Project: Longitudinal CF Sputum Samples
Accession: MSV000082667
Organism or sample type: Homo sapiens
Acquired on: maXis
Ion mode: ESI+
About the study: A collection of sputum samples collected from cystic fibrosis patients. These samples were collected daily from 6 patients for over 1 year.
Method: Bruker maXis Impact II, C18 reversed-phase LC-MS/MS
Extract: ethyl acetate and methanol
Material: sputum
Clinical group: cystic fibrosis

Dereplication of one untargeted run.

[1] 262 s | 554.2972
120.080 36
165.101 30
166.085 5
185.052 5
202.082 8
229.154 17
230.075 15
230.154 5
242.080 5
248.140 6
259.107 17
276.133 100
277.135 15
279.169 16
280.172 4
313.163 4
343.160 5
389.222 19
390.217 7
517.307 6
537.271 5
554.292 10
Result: Ion C29H40N5O6+, likely [M+H]+ of C29H39N5O6; structure open. Class: Polypeptides. (p = 0.98).
Candidates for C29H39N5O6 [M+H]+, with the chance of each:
- 15% CC(C)CC(NC(=O)C(CCC(N)=O)NC(=O)C(N)Cc1ccccc1)C(=O)NC(Cc1ccccc1)C(=O)O (in silico)
- 6% CCC(C)C(NC(=O)C(CCC(N)=O)NC(=O)C(N)Cc1ccccc1)C(=O)NC(Cc1ccccc1)C(=O)O (in silico)
- 79% not listed
Fragment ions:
- 554.292 = precursor
- 537.271 = C29H37N4O6+ (loss of NH3)
- 389.222 = C25H29N2O2+
- 343.160 = C14H23N4O6+
- 279.169 = C15H23N2O3+
- 276.133 = C14H18N3O3+
- 259.107 = C14H15N2O3+
- 242.080 = C14H12NO3+
- 230.154 = C15H20NO+
- 230.075 = C8H12N3O5+
- 229.154 = C11H21N2O3+
- 202.082 = C7H12N3O4+
- 166.085 = C9H12NO2+
- 165.101 = C9H13N2O+
- 120.080 = C8H10N+

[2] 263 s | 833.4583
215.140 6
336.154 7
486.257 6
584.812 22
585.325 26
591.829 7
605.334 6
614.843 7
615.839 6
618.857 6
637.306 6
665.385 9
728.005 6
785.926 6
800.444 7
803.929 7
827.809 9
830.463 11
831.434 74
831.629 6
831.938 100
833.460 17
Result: Not annotated.

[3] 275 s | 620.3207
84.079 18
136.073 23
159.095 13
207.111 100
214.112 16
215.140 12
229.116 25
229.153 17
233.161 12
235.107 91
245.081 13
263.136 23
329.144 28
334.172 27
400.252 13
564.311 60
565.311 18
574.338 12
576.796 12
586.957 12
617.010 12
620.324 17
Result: Unassigned.

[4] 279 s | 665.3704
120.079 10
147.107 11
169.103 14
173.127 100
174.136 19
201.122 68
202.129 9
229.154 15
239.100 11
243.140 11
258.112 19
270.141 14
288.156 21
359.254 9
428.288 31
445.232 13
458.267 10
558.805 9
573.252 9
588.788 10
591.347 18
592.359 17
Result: No confident match or formula.

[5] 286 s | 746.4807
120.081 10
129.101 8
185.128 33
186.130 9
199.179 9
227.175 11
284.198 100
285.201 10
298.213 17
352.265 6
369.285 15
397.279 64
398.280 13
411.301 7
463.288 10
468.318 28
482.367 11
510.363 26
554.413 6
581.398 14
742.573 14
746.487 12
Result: Ion C38H64N7O8+, likely [M+H]+ of C38H63N7O8; structure open. Class: Polypeptides. (p = 0.92).
Fragment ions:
- 581.398 = C29H53N6O6+
- 463.288 = C24H39N4O5+
- 411.301 = C26H39N2O2+
- 369.285 = C19H37N4O3+
- 352.265 = C13H34N7O4+
- 227.175 = C12H23N2O2+
- 199.179 = C11H23N2O+
- 185.128 = C9H17N2O2+
- 129.101 = C6H13N2O+
- 120.081 = C8H10N+

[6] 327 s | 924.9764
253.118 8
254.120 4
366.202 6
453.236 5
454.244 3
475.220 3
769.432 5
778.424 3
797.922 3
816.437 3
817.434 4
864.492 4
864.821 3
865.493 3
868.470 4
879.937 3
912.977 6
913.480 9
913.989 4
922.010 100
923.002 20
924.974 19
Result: No annotation.

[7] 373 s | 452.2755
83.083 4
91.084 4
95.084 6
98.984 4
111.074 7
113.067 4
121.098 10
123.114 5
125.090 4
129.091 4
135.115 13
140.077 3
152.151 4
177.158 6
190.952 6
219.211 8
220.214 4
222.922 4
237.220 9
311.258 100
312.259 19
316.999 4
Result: [M+H]+ of LPE 16:1, C21H42NO7P (rule-based lipid annotation).
Fragment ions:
- 311.258 = C19H35O3+
- 237.220 = C16H29O+
- 219.211 = C16H27+
- 95.084 = C7H11+

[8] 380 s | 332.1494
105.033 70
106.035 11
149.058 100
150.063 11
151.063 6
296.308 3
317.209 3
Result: C18H18O5, seen as [M+NH4]+; assigned to Diethylene glycol dibenzoate, O=C(OCCOCCOC(=O)c1ccccc1)c1ccccc1. Class: Benzene and substituted derivatives. (p = 0.95).
Candidates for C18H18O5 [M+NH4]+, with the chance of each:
- 95% Diethylene glycol dibenzoate, O=C(OCCOCCOC(=O)c1ccccc1)c1ccccc1
- 5% not listed
Fragment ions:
- 149.058 = C9H9O2+
- 105.033 = C7H5O+ benzoyl

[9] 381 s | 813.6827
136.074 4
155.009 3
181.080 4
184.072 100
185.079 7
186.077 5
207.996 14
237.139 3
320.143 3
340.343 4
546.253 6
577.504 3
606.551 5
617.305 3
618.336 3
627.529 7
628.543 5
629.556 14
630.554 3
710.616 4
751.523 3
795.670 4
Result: [M+H]+ of SM 42:2;O2, C47H93N2O6P (rule-based lipid annotation).
Fragment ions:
- 710.616 = C43H85NO4P+
- 628.543 = C37H75NO4P+
- 606.551 = C35H77NO4P+

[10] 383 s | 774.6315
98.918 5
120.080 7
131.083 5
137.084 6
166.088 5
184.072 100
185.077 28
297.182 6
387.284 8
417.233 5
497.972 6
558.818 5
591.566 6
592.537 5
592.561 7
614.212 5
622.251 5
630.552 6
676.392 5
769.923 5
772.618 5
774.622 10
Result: [M+H]+ of PC O-36:1, C44H88NO7P (rule-based lipid annotation).
Fragment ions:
- 630.552 = C37H77NO4P+
- 592.561 = C38H74NO3+
- 592.537 = C34H75NO4P+
- 591.566 = C39H75O3+
- 120.080 = C8H10N+

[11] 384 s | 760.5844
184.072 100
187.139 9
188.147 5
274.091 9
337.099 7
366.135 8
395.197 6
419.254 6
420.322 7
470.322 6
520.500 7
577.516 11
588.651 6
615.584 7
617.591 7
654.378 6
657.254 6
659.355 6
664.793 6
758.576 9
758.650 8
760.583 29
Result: Lipid: PC 34:1 (C42H82NO8P, [M+H]+).
Fragment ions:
- 760.583 = precursor
- 577.516 = C37H69O4+
- 470.322 = C22H49NO7P+
- 420.322 = C22H47NO4P+
- 419.254 = C21H40O6P+

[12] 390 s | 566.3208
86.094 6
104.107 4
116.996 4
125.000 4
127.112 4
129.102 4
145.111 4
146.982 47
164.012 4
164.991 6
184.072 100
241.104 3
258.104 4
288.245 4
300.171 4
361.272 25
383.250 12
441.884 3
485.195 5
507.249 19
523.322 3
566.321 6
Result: The ion is C28H50NNaO7P+. Class: Glycerophospholipids. (p = 1.00).
Fragment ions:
- 566.321 = precursor
- 361.272 = C23H37O3+
- 164.991 = C2H7NaO5P+

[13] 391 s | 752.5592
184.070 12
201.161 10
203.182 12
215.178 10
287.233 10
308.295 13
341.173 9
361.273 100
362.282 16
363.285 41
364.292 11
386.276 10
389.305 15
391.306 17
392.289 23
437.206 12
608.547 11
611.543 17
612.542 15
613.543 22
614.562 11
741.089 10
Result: The ion is C43H79NO7P+. Class: Glycerophospholipids. (p = 0.97).
Fragment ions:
- 612.542 = C37H75NO3P+
- 392.289 = C20H43NO4P+
- 391.306 = C24H41NO3+•
- 389.305 = C25H41O3+
- 363.285 = C23H39O3+
- 361.273 = C23H37O3+
- 341.173 = C21H25O4+
- 308.295 = C20H38NO+
- 215.178 = C16H23+

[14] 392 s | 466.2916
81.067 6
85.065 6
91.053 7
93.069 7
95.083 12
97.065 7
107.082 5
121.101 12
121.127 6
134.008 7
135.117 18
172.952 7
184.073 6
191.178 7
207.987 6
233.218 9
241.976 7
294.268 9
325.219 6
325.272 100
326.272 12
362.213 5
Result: The ion is C22H45NO7P+. Class: Glycerophospholipids. (p = 0.99).
Fragment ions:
- 325.272 = C20H37O3+
- 191.178 = C14H23+
- 121.101 = C9H13+
- 97.065 = C6H9O+
- 93.069 = C7H9+
- 91.053 = C7H7+
- 85.065 = C5H9O+

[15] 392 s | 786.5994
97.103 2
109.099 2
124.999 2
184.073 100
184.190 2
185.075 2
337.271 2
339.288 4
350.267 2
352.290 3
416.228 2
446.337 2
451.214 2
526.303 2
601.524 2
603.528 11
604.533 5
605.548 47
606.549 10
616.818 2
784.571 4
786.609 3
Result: Lipid: PC 36:2 (C44H84NO8P, [M+H]+).
Fragment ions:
- 605.548 = C39H73O4+
- 603.528 = C39H71O4+
- 339.288 = C21H39O3+

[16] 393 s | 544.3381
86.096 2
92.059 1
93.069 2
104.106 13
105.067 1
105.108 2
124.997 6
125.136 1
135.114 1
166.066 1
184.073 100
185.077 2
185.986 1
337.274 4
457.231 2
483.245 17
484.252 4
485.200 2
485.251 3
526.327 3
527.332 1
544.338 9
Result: Level 3: LPC 20:4 | C28H50NO7P | [M+H]+.
Fragment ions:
- 544.338 = precursor
- 104.106 = C5H14NO+

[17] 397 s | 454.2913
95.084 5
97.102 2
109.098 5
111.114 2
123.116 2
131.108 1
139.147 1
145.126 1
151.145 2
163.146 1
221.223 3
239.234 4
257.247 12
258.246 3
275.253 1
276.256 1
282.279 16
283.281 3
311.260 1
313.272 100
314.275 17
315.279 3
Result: Level 3: LPE 16:0 | C21H44NO7P | [M+H]+.
Fragment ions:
- 313.272 = C19H37O3+
- 282.279 = C18H36NO+
- 257.247 = C16H33O2+
- 95.084 = C7H11+

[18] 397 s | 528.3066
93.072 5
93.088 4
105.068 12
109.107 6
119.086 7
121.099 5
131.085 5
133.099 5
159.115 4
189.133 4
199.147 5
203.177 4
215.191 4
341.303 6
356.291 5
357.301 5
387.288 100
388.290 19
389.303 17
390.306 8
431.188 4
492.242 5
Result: Lipid: LPE 22:5 (C27H46NO7P, [M+H]+). Double-bond position and branching are not determined.
Fragment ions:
- 389.303 = C25H41O3+
- 387.288 = C25H39O3+
- 356.291 = C24H38NO+
- 341.303 = C21H41O3+
- 199.147 = C15H19+
- 131.085 = C10H11+

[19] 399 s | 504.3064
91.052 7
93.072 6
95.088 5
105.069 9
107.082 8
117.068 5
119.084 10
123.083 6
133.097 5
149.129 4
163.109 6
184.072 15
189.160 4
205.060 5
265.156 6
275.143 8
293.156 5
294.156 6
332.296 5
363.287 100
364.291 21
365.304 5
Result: The ion is C25H47NO7P+. Class: Glycerophospholipids. (p = 0.94).
Fragment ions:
- 365.304 = C23H41O3+
- 363.287 = C23H39O3+
- 119.084 = C9H11+
- 117.068 = C9H9+
- 105.069 = C8H9+

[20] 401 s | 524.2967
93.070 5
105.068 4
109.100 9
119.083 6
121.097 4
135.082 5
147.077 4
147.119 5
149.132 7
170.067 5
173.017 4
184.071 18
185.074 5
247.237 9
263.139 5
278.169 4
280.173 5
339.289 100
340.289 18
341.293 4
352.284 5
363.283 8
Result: The ion is C24H47NO9P+. Class: Glycerophospholipids. (p = 0.99).
Fragment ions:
- 352.284 = C21H38NO3+
- 339.289 = C21H39O3+
- 280.173 = C12H26NO6+
- 263.139 = C12H24O4P+
- 149.132 = C11H17+
- 109.100 = C8H13+

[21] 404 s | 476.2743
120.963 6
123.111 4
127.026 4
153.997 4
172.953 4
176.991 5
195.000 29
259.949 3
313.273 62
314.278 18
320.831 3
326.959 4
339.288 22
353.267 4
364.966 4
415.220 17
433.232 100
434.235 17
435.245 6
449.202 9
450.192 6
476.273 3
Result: Level 3: C21H44NO7P | [M+Na]+ | LPE 16:0 or isomer. Belongs to lysophosphatidylethanolamine.
Fragment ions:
- 476.273 = precursor
- 433.232 = C19H39NaO7P+ (loss of C2H5N)
- 415.220 = C19H37NaO6P+ (loss of C2H7NO)
- 313.273 = C19H37O3+
- 176.991 = C3H7NaO5P+

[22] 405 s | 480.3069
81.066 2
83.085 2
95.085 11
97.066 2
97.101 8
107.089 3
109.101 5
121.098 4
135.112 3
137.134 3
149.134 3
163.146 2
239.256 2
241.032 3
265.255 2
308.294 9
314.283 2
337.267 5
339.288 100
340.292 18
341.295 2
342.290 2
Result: Fragments are those of a lysophosphatidylethanolamine. Mass fits LPE 18:1, C23H46NO7P, as [M+H]+.
Fragment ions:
- 339.288 = C21H39O3+
- 308.294 = C20H38NO+
- 109.101 = C8H13+
- 97.101 = C7H13+
- 95.085 = C7H11+

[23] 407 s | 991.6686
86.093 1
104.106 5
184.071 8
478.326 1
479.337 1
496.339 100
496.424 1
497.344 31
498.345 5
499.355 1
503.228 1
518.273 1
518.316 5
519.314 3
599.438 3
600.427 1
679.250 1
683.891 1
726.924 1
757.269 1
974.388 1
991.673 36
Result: The ion is C48H101N2O14P2+. Class: Glycerophospholipids. (p = 0.98).
Fragment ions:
- 991.673 = precursor
- 104.106 = C5H14NO+

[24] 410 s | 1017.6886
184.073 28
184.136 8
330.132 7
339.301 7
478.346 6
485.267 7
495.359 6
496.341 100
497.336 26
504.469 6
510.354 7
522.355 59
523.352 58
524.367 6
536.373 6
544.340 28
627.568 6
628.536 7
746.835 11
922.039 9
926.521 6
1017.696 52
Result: Unknown.

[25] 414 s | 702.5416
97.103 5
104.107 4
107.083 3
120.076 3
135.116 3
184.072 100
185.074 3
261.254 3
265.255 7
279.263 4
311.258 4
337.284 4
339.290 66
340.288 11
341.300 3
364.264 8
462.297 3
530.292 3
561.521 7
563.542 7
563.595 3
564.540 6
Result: The ion is C39H77NO7P+. Class: Glycerophospholipids. (p = 1.00).
Fragment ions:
- 561.521 = C37H69O3+
- 339.290 = C24H37N+•
- 337.284 = C18H42O3P+
- 104.107 = C5H14NO+
